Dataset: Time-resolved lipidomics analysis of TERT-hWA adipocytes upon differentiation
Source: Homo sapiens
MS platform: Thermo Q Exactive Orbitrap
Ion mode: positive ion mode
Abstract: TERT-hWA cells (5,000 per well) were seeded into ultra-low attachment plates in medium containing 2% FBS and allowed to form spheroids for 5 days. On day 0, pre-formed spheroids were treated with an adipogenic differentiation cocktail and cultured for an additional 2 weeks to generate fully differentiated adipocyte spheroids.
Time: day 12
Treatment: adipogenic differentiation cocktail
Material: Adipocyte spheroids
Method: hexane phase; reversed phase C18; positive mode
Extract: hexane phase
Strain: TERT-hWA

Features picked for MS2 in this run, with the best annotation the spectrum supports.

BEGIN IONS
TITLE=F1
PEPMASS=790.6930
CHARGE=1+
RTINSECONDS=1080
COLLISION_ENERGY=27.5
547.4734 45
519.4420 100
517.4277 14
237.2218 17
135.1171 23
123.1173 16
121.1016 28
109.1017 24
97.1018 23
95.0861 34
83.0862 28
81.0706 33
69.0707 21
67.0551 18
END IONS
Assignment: [M+NH4]+ of TG 46:3, C49H88O6 (rule-based lipid annotation). Only the total of carbons and double bonds is known.
Fragment ions: 547.4734 = C35H63O4+; 519.4420 = C33H59O4+; 517.4277 = C33H57O4+; 237.2218 = C16H29O+; 135.1171 = C10H15+; 123.1173 = C9H15+; 121.1016 = C9H13+; 109.1017 = C8H13+; 97.1018 = C7H13+; 95.0861 = C7H11+; 83.0862 = C6H11+; 81.0706 = C6H9+; 69.0707 = C5H9+; 67.0551 = C5H7+

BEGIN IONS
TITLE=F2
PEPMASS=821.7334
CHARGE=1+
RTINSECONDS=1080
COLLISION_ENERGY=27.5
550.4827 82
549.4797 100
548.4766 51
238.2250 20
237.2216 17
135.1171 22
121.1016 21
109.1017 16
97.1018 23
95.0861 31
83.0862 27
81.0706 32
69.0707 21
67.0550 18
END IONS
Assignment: Composition C50H97N2O6+; not identified further. This ion alone may not settle the call. (p = 0.98).
Fragment ions: 549.4797 = C34H63NO4+•; 237.2216 = C16H29O+; 135.1171 = C10H15+; 121.1016 = C9H13+; 109.1017 = C8H13+; 97.1018 = C7H13+; 95.0861 = C7H11+; 83.0862 = C6H11+; 81.0706 = C6H9+; 69.0707 = C5H9+; 67.0550 = C5H7+

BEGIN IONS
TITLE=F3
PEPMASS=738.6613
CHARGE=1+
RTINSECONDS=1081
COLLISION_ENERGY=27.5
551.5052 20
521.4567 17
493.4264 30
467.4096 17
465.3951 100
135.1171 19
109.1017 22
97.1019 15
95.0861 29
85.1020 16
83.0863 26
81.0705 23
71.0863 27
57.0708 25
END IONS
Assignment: Lipid: TG 42:1 (C45H84O6, [M+NH4]+). Only the total of carbons and double bonds is known.
Fragment ions: 551.5052 = C35H67O4+; 521.4567 = C33H61O4+; 493.4264 = C31H57O4+; 467.4096 = C29H55O4+; 465.3951 = C29H53O4+; 135.1171 = C10H15+; 109.1017 = C8H13+; 97.1019 = C7H13+; 95.0861 = C7H11+; 85.1020 = C6H13+; 83.0863 = C6H11+; 81.0705 = C6H9+; 71.0863 = C5H11+; 57.0708 = C4H9+

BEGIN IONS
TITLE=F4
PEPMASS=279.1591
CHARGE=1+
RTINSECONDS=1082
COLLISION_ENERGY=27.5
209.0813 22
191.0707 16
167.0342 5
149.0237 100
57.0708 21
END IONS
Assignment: Likely formula C16H22O4 ([M+H]+, ion C16H23O4+). (p = 0.96).
Ranked candidates for C16H22O4 [M+H]+: 2-O-pentan-2-yl 1-O-propyl benzene-1,2-dicarboxylate, CCCOC(=O)c1ccccc1C(=O)OC(C)CCC (0.06); Dibutyl phthalate, CCCCOC(=O)c1ccccc1C(=O)OCCCC (0.04); Diisobutyl phthalate, CC(C)COC(=O)c1ccccc1C(=O)OCC(C)C (0.03); not listed (0.87)
Fragment ions: 209.0813 = C11H13O4+ (C5H10 lost); 191.0707 = C11H11O3+ (C5H12O lost); 167.0342 = C8H7O4+; 149.0237 = C8H5O3+; 57.0708 = C4H9+

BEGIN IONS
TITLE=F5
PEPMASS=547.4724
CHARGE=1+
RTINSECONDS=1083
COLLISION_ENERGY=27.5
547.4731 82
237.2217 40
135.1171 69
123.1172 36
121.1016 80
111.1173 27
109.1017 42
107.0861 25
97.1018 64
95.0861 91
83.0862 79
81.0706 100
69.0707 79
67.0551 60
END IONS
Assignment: Composition C35H63O4+; not identified further. (p = 0.99).
Fragment ions: 547.4731 = precursor; 237.2217 = C16H29O+; 135.1171 = C10H15+; 123.1172 = C9H15+; 121.1016 = C9H13+; 111.1173 = C8H15+; 109.1017 = C8H13+; 107.0861 = C8H11+; 97.1018 = C7H13+; 95.0861 = C7H11+; 83.0862 = C6H11+; 81.0706 = C6H9+; 69.0707 = C5H9+; 67.0551 = C5H7+

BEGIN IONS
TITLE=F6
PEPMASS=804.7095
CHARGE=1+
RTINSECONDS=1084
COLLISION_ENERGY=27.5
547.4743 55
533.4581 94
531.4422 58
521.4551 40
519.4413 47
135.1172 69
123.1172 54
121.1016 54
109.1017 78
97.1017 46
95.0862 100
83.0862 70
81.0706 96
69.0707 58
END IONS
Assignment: [M+NH4]+ of TG 47:3, C50H90O6 (rule-based lipid annotation). Sum composition; the individual chains are not resolved.
Fragment ions: 547.4743 = C35H63O4+; 533.4581 = C34H61O4+; 531.4422 = C34H59O4+; 519.4413 = C33H59O4+; 135.1172 = C10H15+; 123.1172 = C9H15+; 121.1016 = C9H13+; 109.1017 = C8H13+; 97.1017 = C7H13+; 95.0862 = C7H11+; 83.0862 = C6H11+; 81.0706 = C6H9+; 69.0707 = C5H9+

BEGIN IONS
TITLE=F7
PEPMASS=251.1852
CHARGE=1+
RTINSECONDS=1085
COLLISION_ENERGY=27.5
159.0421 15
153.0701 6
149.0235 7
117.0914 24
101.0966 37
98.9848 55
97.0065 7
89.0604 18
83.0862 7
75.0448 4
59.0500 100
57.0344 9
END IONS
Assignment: Likely formula C12H26O5 ([M+H]+, ion C12H27O5+). (p = 0.98).
Ranked candidates for C12H26O5 [M+H]+: Tetrapropylene glycol, CC(O)COC(C)COC(C)COC(C)CO (0.31); 1-[2-[2-(2-hydroxypropoxy)propoxy]propoxy]propan-2-ol, CC(O)COCC(C)OCC(C)OCC(C)O (0.06); 3-[3-[3-(3-hydroxypropoxy)propoxy]propoxy]propan-1-ol, OCCCOCCCOCCCOCCCO (0.05); CC(O)COC(C)COCC(C)OCC(C)O (0.03); not listed (0.55)
Fragment ions: 117.0914 = C6H13O2+; 101.0966 = C6H13O+; 89.0604 = C4H9O2+; 83.0862 = C6H11+; 75.0448 = C3H7O2+; 59.0500 = C3H7O+; 57.0344 = C3H5O+

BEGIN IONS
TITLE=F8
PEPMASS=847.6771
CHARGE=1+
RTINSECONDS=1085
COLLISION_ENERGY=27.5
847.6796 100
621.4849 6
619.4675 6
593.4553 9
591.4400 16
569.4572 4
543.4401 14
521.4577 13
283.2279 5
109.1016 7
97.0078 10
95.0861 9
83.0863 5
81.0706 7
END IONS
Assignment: Best ion formula, uncertain: C53H92NaO6+.
Fragment ions: 847.6796 = precursor; 593.4553 = C37H62NaO4+; 591.4400 = C37H60NaO4+; 543.4401 = C33H60NaO4+; 283.2279 = C17H31O3+; 109.1016 = C8H13+; 95.0861 = C7H11+; 83.0863 = C6H11+; 81.0706 = C6H9+

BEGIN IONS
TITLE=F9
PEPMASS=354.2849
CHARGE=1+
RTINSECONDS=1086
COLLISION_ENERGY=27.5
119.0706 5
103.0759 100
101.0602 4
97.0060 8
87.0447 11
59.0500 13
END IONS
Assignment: Likely formula C17H36O6 ([M+NH4]+, ion C17H40NO6+). (p = 0.92).
Ranked candidates for C17H36O6 [M+NH4]+: CCCCOCCOCCOCOCCOCCOCCCC (0.24); not listed (0.76)
Fragment ions: 119.0706 = C5H11O3+; 103.0759 = C5H11O2+; 101.0602 = C5H9O2+; 87.0447 = C4H7O2+; 59.0500 = C3H7O+

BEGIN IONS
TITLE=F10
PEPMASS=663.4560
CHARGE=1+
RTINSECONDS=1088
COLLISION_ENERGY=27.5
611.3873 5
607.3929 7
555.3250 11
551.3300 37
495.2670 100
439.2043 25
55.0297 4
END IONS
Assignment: Level 2: Tris(2,4-di-tert-butylphenyl)phosphate | C42H63O4P | [M+H]+ | CC(C)(C)c1ccc(OP(=O)(Oc2ccc(C(C)(C)C)cc2C(C)(C)C)Oc2ccc(C(C)(C)C)cc2C(C)(C)C)c(C(C)(C)C)c1.
Fragment ions: 607.3929 = C38H56O4P+ (C4H8 lost); 551.3300 = C34H48O4P+; 495.2670 = C30H40O4P+; 439.2043 = C26H32O4P+

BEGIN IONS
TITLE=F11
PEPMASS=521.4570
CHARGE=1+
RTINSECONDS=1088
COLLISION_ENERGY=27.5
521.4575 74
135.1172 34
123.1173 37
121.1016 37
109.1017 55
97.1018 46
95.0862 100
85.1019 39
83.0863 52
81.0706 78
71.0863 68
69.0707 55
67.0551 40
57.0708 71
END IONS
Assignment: Composition C33H61O4+; not identified further. (p = 0.99).
Fragment ions: 521.4575 = precursor; 135.1172 = C10H15+; 123.1173 = C9H15+; 121.1016 = C9H13+; 109.1017 = C8H13+; 97.1018 = C7H13+; 95.0862 = C7H11+; 85.1019 = C6H13+; 83.0863 = C6H11+; 81.0706 = C6H9+; 71.0863 = C5H11+; 69.0707 = C5H9+; 67.0551 = C5H7+; 57.0708 = C4H9+

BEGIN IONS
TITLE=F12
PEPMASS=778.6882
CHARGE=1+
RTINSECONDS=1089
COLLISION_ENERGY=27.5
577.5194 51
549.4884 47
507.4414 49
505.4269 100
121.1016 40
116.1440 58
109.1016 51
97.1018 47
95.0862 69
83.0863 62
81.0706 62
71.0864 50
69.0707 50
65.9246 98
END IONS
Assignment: Composition C48H92NO6+; not identified further. Class: Glycerolipids. (p = 0.99).
Fragment ions: 577.5194 = C37H69O4+; 549.4884 = C35H65O4+; 507.4414 = C32H59O4+; 505.4269 = C32H57O4+; 121.1016 = C9H13+; 109.1016 = C8H13+; 97.1018 = C7H13+; 95.0862 = C7H11+; 83.0863 = C6H11+; 81.0706 = C6H9+; 71.0864 = C5H11+; 69.0707 = C5H9+

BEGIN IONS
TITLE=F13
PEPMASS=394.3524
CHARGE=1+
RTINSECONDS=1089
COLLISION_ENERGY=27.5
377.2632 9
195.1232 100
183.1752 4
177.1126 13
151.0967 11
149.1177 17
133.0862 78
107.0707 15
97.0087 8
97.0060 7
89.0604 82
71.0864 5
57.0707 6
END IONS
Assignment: Likely formula C21H44O5 ([M+NH4]+, ion C21H48NO5+). (p = 0.96).
Ranked candidates for C21H44O5 [M+NH4]+: 2-[2-[2-(2-tridecoxyethoxy)ethoxy]ethoxy]ethanol, CCCCCCCCCCCCCOCCOCCOCCOCCO (0.13); 2-[2-[2-(2-tridecan-7-yloxyethoxy)ethoxy]ethoxy]ethanol, CCCCCCC(CCCCCC)OCCOCCOCCOCCO (0.06); CCCCCCCCCCCC(C)OCCOCCOCCOCCO (in silico) (0.04); not listed (0.77)
Fragment ions: 195.1232 = C8H19O5+; 183.1752 = C12H23O+; 151.0967 = C6H15O4+; 149.1177 = C7H17O3+; 107.0707 = C4H11O3+; 71.0864 = C5H11+; 57.0707 = C4H9+

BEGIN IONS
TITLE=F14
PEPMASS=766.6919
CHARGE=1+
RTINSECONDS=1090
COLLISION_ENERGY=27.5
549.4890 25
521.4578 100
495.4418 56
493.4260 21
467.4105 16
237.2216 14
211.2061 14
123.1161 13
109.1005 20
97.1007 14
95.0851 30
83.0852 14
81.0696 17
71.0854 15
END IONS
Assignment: triacylglycerol; TG 44:1; C47H88O6; [M+NH4]+. Sum composition; the individual chains are not resolved.
Fragment ions: 549.4890 = C35H65O4+; 521.4578 = C33H61O4+; 495.4418 = C31H59O4+; 493.4260 = C31H57O4+; 467.4105 = C29H55O4+; 237.2216 = C16H29O+; 211.2061 = C14H27O+; 97.1007 = C7H13+; 95.0851 = C7H11+; 83.0852 = C6H11+; 81.0696 = C6H9+; 71.0854 = C5H11+

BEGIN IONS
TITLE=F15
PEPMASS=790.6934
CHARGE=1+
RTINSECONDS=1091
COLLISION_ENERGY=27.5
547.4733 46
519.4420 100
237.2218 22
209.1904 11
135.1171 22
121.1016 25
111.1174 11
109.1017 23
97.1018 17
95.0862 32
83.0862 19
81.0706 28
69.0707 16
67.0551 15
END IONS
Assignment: Level 3: TG 46:3 | C49H88O6 | [M+NH4]+. Sum composition; the individual chains are not resolved.
Fragment ions: 547.4733 = C35H63O4+; 519.4420 = C33H59O4+; 237.2218 = C16H29O+; 209.1904 = C14H25O+; 135.1171 = C10H15+; 121.1016 = C9H13+; 111.1174 = C8H15+; 109.1017 = C8H13+; 97.1018 = C7H13+; 95.0862 = C7H11+; 83.0862 = C6H11+; 81.0706 = C6H9+; 69.0707 = C5H9+; 67.0551 = C5H7+

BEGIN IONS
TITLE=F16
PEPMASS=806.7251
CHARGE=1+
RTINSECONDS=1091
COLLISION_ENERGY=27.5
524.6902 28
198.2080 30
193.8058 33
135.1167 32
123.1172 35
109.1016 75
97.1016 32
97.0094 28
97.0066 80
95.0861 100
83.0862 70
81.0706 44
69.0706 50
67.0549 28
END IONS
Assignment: Likely formula C50H92O6 ([M+NH4]+, ion C50H96NO6+). (p = 1.00).
Fragment ions: 135.1167 = C10H15+; 123.1172 = C9H15+; 109.1016 = C8H13+; 97.1016 = C7H13+; 95.0861 = C7H11+; 83.0862 = C6H11+; 81.0706 = C6H9+; 69.0706 = C5H9+; 67.0549 = C5H7+

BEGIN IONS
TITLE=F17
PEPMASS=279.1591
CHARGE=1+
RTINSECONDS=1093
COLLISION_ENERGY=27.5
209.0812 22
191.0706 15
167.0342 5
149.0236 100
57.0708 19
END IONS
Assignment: Likely formula C16H22O4 ([M+H]+, ion C16H23O4+). Class: Benzene and substituted derivatives. (p = 0.96).
Ranked candidates for C16H22O4 [M+H]+: 2-O-pentan-2-yl 1-O-propyl benzene-1,2-dicarboxylate, CCCOC(=O)c1ccccc1C(=O)OC(C)CCC (0.06); Dibutyl phthalate, CCCCOC(=O)c1ccccc1C(=O)OCCCC (0.04); Diisobutyl phthalate, CC(C)COC(=O)c1ccccc1C(=O)OCC(C)C (0.03); not listed (0.87)
Fragment ions: 209.0812 = C11H13O4+ (C5H10 lost); 191.0706 = C11H11O3+ (C5H12O lost); 167.0342 = C8H7O4+; 149.0236 = C8H5O3+; 57.0708 = C4H9+

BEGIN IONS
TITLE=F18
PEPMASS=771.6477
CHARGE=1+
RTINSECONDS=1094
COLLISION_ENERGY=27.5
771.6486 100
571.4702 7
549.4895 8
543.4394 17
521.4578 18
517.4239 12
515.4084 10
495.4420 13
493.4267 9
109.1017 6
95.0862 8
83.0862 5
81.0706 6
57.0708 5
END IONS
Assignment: Likely formula C47H88O6 ([M+Na]+, ion C47H88NaO6+). (p = 0.96).
Fragment ions: 771.6486 = precursor; 571.4702 = C35H64NaO4+; 543.4394 = C33H60NaO4+; 517.4239 = C31H58NaO4+; 515.4084 = C31H56NaO4+; 109.1017 = C8H13+; 95.0862 = C7H11+; 83.0862 = C6H11+; 81.0706 = C6H9+; 57.0708 = C4H9+

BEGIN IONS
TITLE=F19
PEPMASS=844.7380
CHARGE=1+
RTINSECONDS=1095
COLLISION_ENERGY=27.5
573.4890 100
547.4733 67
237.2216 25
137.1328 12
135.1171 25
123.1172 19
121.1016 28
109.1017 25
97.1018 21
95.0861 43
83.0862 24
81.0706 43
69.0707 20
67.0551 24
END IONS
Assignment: Lipid: TG 50:4 (C53H94O6, [M+NH4]+). Only the total of carbons and double bonds is known.
Fragment ions: 573.4890 = C37H65O4+; 547.4733 = C35H63O4+; 237.2216 = C16H29O+; 137.1328 = C10H17+; 135.1171 = C10H15+; 123.1172 = C9H15+; 121.1016 = C9H13+; 109.1017 = C8H13+; 97.1018 = C7H13+; 95.0861 = C7H11+; 83.0862 = C6H11+; 81.0706 = C6H9+; 69.0707 = C5H9+; 67.0551 = C5H7+

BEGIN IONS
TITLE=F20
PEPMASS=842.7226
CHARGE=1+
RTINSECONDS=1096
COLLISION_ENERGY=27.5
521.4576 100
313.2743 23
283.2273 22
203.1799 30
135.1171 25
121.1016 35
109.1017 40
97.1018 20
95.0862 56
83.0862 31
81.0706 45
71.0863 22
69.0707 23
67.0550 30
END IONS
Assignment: Lipid: TG 50:5 (C53H92O6, [M+NH4]+). Only the total of carbons and double bonds is known.
Fragment ions: 521.4576 = C33H61O4+; 313.2743 = C19H37O3+; 283.2273 = C17H31O3+; 203.1799 = C15H23+; 135.1171 = C10H15+; 121.1016 = C9H13+; 109.1017 = C8H13+; 97.1018 = C7H13+; 95.0862 = C7H11+; 83.0862 = C6H11+; 81.0706 = C6H9+; 71.0863 = C5H11+; 69.0707 = C5H9+; 67.0550 = C5H7+

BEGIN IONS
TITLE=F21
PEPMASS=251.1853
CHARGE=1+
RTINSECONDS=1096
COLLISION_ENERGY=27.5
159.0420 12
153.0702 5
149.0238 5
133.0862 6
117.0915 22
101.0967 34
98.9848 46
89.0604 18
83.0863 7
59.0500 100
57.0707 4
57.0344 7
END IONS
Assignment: Likely formula C12H26O5 ([M+H]+, ion C12H27O5+). (p = 0.98).
Ranked candidates for C12H26O5 [M+H]+: Tetrapropylene glycol, CC(O)COC(C)COC(C)COC(C)CO (0.31); 1-[2-[2-(2-hydroxypropoxy)propoxy]propoxy]propan-2-ol, CC(O)COCC(C)OCC(C)OCC(C)O (0.06); 3-[3-[3-(3-hydroxypropoxy)propoxy]propoxy]propan-1-ol, OCCCOCCCOCCCOCCCO (0.05); CC(O)COC(C)COCC(C)OCC(C)O (0.03); not listed (0.55)
Fragment ions: 133.0862 = C6H13O3+; 117.0915 = C6H13O2+; 101.0967 = C6H13O+; 89.0604 = C4H9O2+; 83.0863 = C6H11+; 59.0500 = C3H7O+; 57.0707 = C4H9+; 57.0344 = C3H5O+

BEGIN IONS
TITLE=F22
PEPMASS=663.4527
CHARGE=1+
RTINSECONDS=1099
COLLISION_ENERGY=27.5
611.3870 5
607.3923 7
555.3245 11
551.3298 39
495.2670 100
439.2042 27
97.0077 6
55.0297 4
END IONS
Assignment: Tris(2,4-di-tert-butylphenyl)phosphate, C42H63O4P, [M+H]+, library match (level 2). SMILES CC(C)(C)c1ccc(OP(=O)(Oc2ccc(C(C)(C)C)cc2C(C)(C)C)Oc2ccc(C(C)(C)C)cc2C(C)(C)C)c(C(C)(C)C)c1.
Fragment ions: 607.3923 = C38H56O4P+ (C4H8 lost); 551.3298 = C34H48O4P+; 495.2670 = C30H40O4P+; 439.2042 = C26H32O4P+

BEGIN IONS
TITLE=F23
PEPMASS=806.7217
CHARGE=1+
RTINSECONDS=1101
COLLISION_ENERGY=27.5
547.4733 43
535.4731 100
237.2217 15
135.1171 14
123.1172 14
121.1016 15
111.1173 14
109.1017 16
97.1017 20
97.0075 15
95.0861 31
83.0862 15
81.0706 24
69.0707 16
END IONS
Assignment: Level 3: TG 47:2 | C50H92O6 | [M+NH4]+.
Fragment ions: 547.4733 = C35H63O4+; 535.4731 = C34H63O4+; 237.2217 = C16H29O+; 135.1171 = C10H15+; 123.1172 = C9H15+; 121.1016 = C9H13+; 111.1173 = C8H15+; 109.1017 = C8H13+; 97.1017 = C7H13+; 95.0861 = C7H11+; 83.0862 = C6H11+; 81.0706 = C6H9+; 69.0707 = C5H9+

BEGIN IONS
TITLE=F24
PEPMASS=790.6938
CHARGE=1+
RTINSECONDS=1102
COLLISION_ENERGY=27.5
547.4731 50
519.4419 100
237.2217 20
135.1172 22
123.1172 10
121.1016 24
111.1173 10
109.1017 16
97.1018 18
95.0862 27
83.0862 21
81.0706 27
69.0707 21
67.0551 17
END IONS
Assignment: Lipid: TG 46:3 (C49H88O6, [M+NH4]+). Only the total of carbons and double bonds is known.
Fragment ions: 547.4731 = C35H63O4+; 519.4419 = C33H59O4+; 237.2217 = C16H29O+; 135.1172 = C10H15+; 123.1172 = C9H15+; 121.1016 = C9H13+; 111.1173 = C8H15+; 109.1017 = C8H13+; 97.1018 = C7H13+; 95.0862 = C7H11+; 83.0862 = C6H11+; 81.0706 = C6H9+; 69.0707 = C5H9+; 67.0551 = C5H7+

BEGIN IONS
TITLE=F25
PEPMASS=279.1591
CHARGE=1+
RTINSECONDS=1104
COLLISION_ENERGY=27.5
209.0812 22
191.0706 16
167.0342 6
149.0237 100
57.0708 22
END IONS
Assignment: Likely formula C16H22O4 ([M+H]+, ion C16H23O4+). Class: Benzene and substituted derivatives. (p = 0.96).
Ranked candidates for C16H22O4 [M+H]+: 2-O-pentan-2-yl 1-O-propyl benzene-1,2-dicarboxylate, CCCOC(=O)c1ccccc1C(=O)OC(C)CCC (0.06); Dibutyl phthalate, CCCCOC(=O)c1ccccc1C(=O)OCCCC (0.04); Diisobutyl phthalate, CC(C)COC(=O)c1ccccc1C(=O)OCC(C)C (0.03); not listed (0.87)
Fragment ions: 209.0812 = C11H13O4+ (C5H10 lost); 191.0706 = C11H11O3+ (C5H12O lost); 167.0342 = C8H7O4+; 149.0237 = C8H5O3+; 57.0708 = C4H9+

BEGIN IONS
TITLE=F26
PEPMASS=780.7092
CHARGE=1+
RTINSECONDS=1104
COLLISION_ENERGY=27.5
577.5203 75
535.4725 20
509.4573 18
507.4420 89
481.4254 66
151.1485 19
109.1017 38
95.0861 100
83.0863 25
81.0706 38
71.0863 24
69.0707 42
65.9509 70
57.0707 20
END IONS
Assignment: Lipid: TG 45:1 (C48H90O6, [M+NH4]+).
Fragment ions: 577.5203 = C37H69O4+; 535.4725 = C34H63O4+; 509.4573 = C32H61O4+; 507.4420 = C32H59O4+; 481.4254 = C30H57O4+; 151.1485 = C11H19+; 109.1017 = C8H13+; 95.0861 = C7H11+; 83.0863 = C6H11+; 81.0706 = C6H9+; 71.0863 = C5H11+; 69.0707 = C5H9+; 57.0707 = C4H9+

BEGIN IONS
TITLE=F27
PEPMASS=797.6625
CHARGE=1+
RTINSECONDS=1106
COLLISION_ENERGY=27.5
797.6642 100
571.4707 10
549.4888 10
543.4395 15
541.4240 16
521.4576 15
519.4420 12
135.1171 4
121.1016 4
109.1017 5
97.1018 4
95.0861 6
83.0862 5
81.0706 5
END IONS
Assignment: Likely formula C49H90O6 ([M+Na]+, ion C49H90NaO6+). (p = 0.96).
Fragment ions: 797.6642 = precursor; 571.4707 = C35H64NaO4+; 543.4395 = C33H60NaO4+; 541.4240 = C33H58NaO4+; 135.1171 = C10H15+; 121.1016 = C9H13+; 109.1017 = C8H13+; 97.1018 = C7H13+; 95.0861 = C7H11+; 83.0862 = C6H11+; 81.0706 = C6H9+

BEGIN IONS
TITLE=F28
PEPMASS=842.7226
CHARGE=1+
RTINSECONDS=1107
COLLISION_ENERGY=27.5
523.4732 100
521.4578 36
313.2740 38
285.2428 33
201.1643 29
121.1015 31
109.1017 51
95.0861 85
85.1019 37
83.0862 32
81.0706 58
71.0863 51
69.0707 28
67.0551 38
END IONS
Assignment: Likely formula C53H92O6 ([M+NH4]+, ion C53H96NO6+). (p = 0.96).
Fragment ions: 523.4732 = C33H63O4+; 521.4578 = C33H61O4+; 313.2740 = C19H37O3+; 285.2428 = C17H33O3+; 201.1643 = C15H21+; 121.1015 = C9H13+; 109.1017 = C8H13+; 95.0861 = C7H11+; 85.1019 = C6H13+; 83.0862 = C6H11+; 81.0706 = C6H9+; 71.0863 = C5H11+; 69.0707 = C5H9+; 67.0551 = C5H7+

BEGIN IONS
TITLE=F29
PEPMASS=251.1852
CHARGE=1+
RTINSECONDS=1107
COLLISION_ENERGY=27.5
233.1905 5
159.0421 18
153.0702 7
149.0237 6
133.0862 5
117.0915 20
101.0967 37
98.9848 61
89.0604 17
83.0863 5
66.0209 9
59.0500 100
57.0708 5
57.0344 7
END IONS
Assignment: Likely formula C12H26O5 ([M+H]+, ion C12H27O5+). (p = 0.98).
Ranked candidates for C12H26O5 [M+H]+: Tetrapropylene glycol, CC(O)COC(C)COC(C)COC(C)CO (0.31); 1-[2-[2-(2-hydroxypropoxy)propoxy]propoxy]propan-2-ol, CC(O)COCC(C)OCC(C)OCC(C)O (0.06); 3-[3-[3-(3-hydroxypropoxy)propoxy]propoxy]propan-1-ol, OCCCOCCCOCCCOCCCO (0.05); CC(O)COC(C)COCC(C)OCC(C)O (0.03); not listed (0.55)
Fragment ions: 133.0862 = C6H13O3+; 117.0915 = C6H13O2+; 101.0967 = C6H13O+; 89.0604 = C4H9O2+; 83.0863 = C6H11+; 59.0500 = C3H7O+; 57.0708 = C4H9+; 57.0344 = C3H5O+

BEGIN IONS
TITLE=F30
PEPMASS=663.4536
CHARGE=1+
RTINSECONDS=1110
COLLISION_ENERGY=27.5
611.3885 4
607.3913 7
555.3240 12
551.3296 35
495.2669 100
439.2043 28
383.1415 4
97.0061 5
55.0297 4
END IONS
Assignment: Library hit: Tris(2,4-di-tert-butylphenyl)phosphate; C42H63O4P; [M+H]+; CC(C)(C)c1ccc(OP(=O)(Oc2ccc(C(C)(C)C)cc2C(C)(C)C)Oc2ccc(C(C)(C)C)cc2C(C)(C)C)c(C(C)(C)C)c1.
Fragment ions: 607.3913 = C38H56O4P+ (C4H8 lost); 551.3296 = C34H48O4P+; 495.2669 = C30H40O4P+; 439.2043 = C26H32O4P+; 383.1415 = C22H24O4P+

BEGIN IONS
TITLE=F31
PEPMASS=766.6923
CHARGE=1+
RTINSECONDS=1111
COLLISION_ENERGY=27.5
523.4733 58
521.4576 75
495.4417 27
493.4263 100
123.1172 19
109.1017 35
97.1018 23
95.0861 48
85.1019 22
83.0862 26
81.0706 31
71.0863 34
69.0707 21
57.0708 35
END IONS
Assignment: Lipid: TG 44:1 (C47H88O6, [M+NH4]+). Only the total of carbons and double bonds is known.
Fragment ions: 523.4733 = C33H63O4+; 521.4576 = C33H61O4+; 495.4417 = C31H59O4+; 493.4263 = C31H57O4+; 123.1172 = C9H15+; 109.1017 = C8H13+; 97.1018 = C7H13+; 95.0861 = C7H11+; 85.1019 = C6H13+; 83.0862 = C6H11+; 81.0706 = C6H9+; 71.0863 = C5H11+; 69.0707 = C5H9+; 57.0708 = C4H9+

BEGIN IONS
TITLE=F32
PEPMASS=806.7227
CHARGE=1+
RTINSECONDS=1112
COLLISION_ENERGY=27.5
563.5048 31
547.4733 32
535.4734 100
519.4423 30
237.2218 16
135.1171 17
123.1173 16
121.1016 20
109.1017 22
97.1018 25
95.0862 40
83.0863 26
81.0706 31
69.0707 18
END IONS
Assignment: [M+NH4]+ of TG 47:2, C50H92O6 (rule-based lipid annotation).
Fragment ions: 563.5048 = C36H67O4+; 547.4733 = C35H63O4+; 535.4734 = C34H63O4+; 519.4423 = C33H59O4+; 237.2218 = C16H29O+; 135.1171 = C10H15+; 123.1173 = C9H15+; 121.1016 = C9H13+; 109.1017 = C8H13+; 97.1018 = C7H13+; 95.0862 = C7H11+; 83.0863 = C6H11+; 81.0706 = C6H9+; 69.0707 = C5H9+

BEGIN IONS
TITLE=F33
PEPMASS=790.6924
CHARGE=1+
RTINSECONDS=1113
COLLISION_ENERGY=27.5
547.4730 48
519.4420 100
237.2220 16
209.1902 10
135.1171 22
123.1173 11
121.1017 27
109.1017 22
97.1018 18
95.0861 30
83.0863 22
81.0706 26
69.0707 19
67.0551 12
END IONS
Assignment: Level 3: TG 46:3 | C49H88O6 | [M+NH4]+. Sum composition; the individual chains are not resolved.
Fragment ions: 547.4730 = C35H63O4+; 519.4420 = C33H59O4+; 237.2220 = C16H29O+; 209.1902 = C14H25O+; 135.1171 = C10H15+; 123.1173 = C9H15+; 121.1017 = C9H13+; 109.1017 = C8H13+; 97.1018 = C7H13+; 95.0861 = C7H11+; 83.0863 = C6H11+; 81.0706 = C6H9+; 69.0707 = C5H9+; 67.0551 = C5H7+
